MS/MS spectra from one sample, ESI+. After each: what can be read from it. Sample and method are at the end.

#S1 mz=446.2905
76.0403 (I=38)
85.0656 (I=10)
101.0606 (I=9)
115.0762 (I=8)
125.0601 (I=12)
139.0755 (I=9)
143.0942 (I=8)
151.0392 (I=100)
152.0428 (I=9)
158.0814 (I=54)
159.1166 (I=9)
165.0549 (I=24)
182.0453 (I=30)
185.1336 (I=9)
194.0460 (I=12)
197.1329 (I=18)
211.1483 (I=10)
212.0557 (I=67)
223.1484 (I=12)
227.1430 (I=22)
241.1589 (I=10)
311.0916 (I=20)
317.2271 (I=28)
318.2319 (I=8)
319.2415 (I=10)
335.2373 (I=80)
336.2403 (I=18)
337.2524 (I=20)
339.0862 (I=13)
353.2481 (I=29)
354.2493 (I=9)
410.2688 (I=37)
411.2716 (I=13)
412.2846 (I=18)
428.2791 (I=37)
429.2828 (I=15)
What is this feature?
Best ion formula, uncertain: C26H40NO5+. This ion alone may not settle the call. Confidence 0.86. RT 6.9 min.
Peak formulas, by exact mass: 428.2791 C26H38NO4+; 410.2688 C26H36NO3+; 353.2481 C24H33O2+; 337.2524 C24H33O+; 335.2373 C24H31O+; 319.2415 C24H31+; 317.2271 C24H29+; 241.1589 C17H21O+; 227.1430 C16H19O+; 223.1484 C17H19+; 212.0557 C9H10NO5+; 211.1483 C16H19+; 197.1329 C15H17+; 194.0460 C9H8NO4+; 185.1336 C14H17+; 182.0453 C8H8NO4+; 165.0549 C9H9O3+; 159.1166 C12H15+; 158.0814 C7H12NO3+; 151.0392 C8H7O3+; 139.0755 C8H11O2+; 125.0601 C7H9O2+; 115.0762 C6H11O2+; 101.0606 C5H9O2+; 85.0656 C5H9O+; 76.0403 C2H6NO2+

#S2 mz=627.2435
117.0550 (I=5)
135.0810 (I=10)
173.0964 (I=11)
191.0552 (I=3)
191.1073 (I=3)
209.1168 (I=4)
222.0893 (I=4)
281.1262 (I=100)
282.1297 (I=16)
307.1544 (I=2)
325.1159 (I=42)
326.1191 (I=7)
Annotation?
Not annotated. RT 6.9 min.

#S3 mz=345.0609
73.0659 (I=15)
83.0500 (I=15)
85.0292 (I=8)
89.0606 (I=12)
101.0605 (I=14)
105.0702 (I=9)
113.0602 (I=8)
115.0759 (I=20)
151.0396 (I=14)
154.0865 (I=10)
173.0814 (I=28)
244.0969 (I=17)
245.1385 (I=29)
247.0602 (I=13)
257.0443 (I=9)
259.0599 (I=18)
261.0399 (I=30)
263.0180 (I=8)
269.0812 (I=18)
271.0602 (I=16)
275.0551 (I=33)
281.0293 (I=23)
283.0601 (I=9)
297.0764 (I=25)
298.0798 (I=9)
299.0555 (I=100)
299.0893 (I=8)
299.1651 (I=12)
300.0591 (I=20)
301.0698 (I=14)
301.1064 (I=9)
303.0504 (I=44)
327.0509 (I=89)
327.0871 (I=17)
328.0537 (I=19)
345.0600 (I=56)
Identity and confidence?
Precursor ion composition C17H13O8+; no structure assigned. RT 6.9 min.
Peak formulas, by exact mass: 345.0600 precursor; 327.0509 C17H11O7+; 303.0504 C15H11O7+; 299.0555 C16H11O6+; 283.0601 C16H11O5+; 281.0293 C12H9O8+; 275.0551 C14H11O6+; 271.0602 C15H11O5+; 261.0399 C13H9O6+; 259.0599 C14H11O5+; 257.0443 C14H9O5+; 247.0602 C13H11O5+; 151.0396 C8H7O3+; 85.0292 C4H5O2+; 83.0500 C5H7O+

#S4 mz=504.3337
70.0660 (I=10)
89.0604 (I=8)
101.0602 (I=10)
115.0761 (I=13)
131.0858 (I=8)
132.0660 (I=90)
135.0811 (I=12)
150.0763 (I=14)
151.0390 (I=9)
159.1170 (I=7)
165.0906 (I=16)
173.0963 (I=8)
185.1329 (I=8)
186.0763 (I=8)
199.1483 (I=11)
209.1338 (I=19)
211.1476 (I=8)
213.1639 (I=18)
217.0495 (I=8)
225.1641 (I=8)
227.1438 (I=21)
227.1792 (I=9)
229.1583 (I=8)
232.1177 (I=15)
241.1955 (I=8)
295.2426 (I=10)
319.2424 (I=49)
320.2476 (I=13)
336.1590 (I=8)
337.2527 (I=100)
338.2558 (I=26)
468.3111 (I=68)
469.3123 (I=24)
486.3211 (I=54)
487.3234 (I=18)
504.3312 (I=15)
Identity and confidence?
The ion is C29H46NO6+. Likely class: Steroids and steroid derivatives. Confidence 0.94. RT 6.7 min.
Peak formulas, by exact mass: 504.3312 precursor; 486.3211 C29H44NO5+; 468.3111 C29H42NO4+; 337.2527 C24H33O+; 295.2426 C22H31+; 241.1955 C18H25+; 232.1177 C10H18NO5+; 229.1583 C16H21O+; 227.1792 C17H23+; 227.1438 C16H19O+; 225.1641 C17H21+; 217.0495 C12H9O4+; 213.1639 C16H21+; 209.1338 C16H17+; 199.1483 C15H19+; 186.0763 C8H12NO4+; 185.1329 C14H17+; 173.0963 C12H13O+; 165.0906 C10H13O2+; 159.1170 C12H15+; 151.0390 C8H7O3+; 150.0763 C5H12NO4+; 135.0811 C9H11O+; 132.0660 C5H10NO3+; 131.0858 C10H11+; 115.0761 C6H11O2+; 101.0602 C5H9O2+; 70.0660 C4H8N+

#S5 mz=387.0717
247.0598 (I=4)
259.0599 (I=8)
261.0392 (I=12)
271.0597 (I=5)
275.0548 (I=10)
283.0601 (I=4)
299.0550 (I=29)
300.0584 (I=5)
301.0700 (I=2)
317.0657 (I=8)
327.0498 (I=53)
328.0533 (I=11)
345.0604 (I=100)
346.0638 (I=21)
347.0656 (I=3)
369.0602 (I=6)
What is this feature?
Best ion formula, uncertain: C19H15O9+. Confidence 0.86. RT 6.8 min.
Peak formulas, by exact mass: 369.0602 C19H13O8+; 345.0604 C17H13O8+; 327.0498 C17H11O7+; 317.0657 C16H13O7+; 299.0550 C16H11O6+; 283.0601 C16H11O5+; 275.0548 C14H11O6+; 271.0597 C15H11O5+; 261.0392 C13H9O6+; 259.0599 C14H11O5+

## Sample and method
Source: Fusarium fujikuroi
MS platform: Q Exactive
Study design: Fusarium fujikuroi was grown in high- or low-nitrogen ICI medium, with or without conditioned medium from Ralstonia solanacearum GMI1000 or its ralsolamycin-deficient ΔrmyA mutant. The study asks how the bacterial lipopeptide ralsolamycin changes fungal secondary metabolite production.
Medium: low-nitrogen ICI medium (6 mM NH4NO3)
Material: culture extract
Treatment: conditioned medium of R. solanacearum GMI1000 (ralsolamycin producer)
Study: Fusarium
Tags: Co-Culture 10% ICI 100% ICI
